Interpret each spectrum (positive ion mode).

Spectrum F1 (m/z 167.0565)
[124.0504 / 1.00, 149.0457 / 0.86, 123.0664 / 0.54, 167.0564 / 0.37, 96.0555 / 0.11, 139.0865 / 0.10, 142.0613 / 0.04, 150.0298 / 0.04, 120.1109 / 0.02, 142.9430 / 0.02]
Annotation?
Peaks explained: 149.0457 C6H5N4O+, 124.0504 C5H6N3O+, 123.0664 C5H7N4+. Likely formula C6H6N4O2 ([M+H]+, ion C6H7N4O2+). Likely class: Imidazopyrimidines. RT 1.8 min.
Candidates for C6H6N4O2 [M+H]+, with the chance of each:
- 3-Methylxanthine, Cn1c(=O)[nH]c(=O)c2[nH]cnc21, p=38%
- 7-methylxanthine, Cn1cnc2nc(O)nc(O)c21, p=10%
- 5-amino-3-methylimidazo[4,5-d][1,3]oxazin-7-one, Cn1cnc2c(=O)oc(N)nc21, p=6%
- 7-methyl-3,9-dihydropurine-2,8-dione, Cn1c(=O)[nH]c2[nH]c(=O)ncc21, p=6%
- 9-Methylxanthine, Cn1cnc2c(=O)[nH]c(=O)[nH]c21, p=5%
- something else, p=35%

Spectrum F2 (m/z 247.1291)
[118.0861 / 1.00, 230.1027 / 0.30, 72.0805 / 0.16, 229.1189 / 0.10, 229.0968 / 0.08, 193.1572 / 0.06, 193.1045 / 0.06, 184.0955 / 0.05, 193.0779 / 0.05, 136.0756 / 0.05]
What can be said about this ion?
Peaks explained: 230.1027 C10H16NO5+, 184.0955 C9H14NO3+, 118.0861 C5H12NO2+, 72.0805 C4H10N+. Likely formula C10H18N2O5 ([M+H]+, ion C10H19N2O5+). RT 2.0 min.
Candidates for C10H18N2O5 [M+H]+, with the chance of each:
- gamma-glutamylvaline, CC(C)C(NC(=O)CCC(N)C(=O)O)C(=O)O, p=51%
- 2-amino-5-[[(1S)-1-carboxybutyl]amino]-5-oxopentanoic acid, CCCC(NC(=O)CCC(N)C(=O)O)C(=O)O, p=8%
- something else, p=41%

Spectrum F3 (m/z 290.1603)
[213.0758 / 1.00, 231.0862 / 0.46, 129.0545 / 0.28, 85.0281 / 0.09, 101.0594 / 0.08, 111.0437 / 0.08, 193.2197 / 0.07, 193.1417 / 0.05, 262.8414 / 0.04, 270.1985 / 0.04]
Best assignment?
Composition C13H24NO6+; not identified further. Likely class: Fatty Acyls. RT 2.3 min.

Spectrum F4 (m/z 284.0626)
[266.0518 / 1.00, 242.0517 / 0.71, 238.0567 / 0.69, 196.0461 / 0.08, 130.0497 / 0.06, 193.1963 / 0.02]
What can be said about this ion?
Fragment formulas: 266.0518 C9H8N5O5+, 242.0517 C7H8N5O5+, 238.0567 C8H8N5O4+, 196.0461 C6H6N5O3+, 130.0497 C5H8NO3+. The ion is best explained as C9H10N5O6+. RT 3.9 min.

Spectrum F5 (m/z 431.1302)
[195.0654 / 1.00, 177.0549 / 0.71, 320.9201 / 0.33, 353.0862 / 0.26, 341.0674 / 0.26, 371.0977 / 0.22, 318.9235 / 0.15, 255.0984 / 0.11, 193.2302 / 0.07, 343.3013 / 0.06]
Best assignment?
Unknown. RT 4.9 min.

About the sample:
Species: Homo sapiens
MS platform: LTQ Orbitrap
Run details: time: 60 min; method: positive ionization, DDA, LTQ Orbitrap; material: urine; treatment: blueberry (Vaccinium corymbosum) supplement
Dataset: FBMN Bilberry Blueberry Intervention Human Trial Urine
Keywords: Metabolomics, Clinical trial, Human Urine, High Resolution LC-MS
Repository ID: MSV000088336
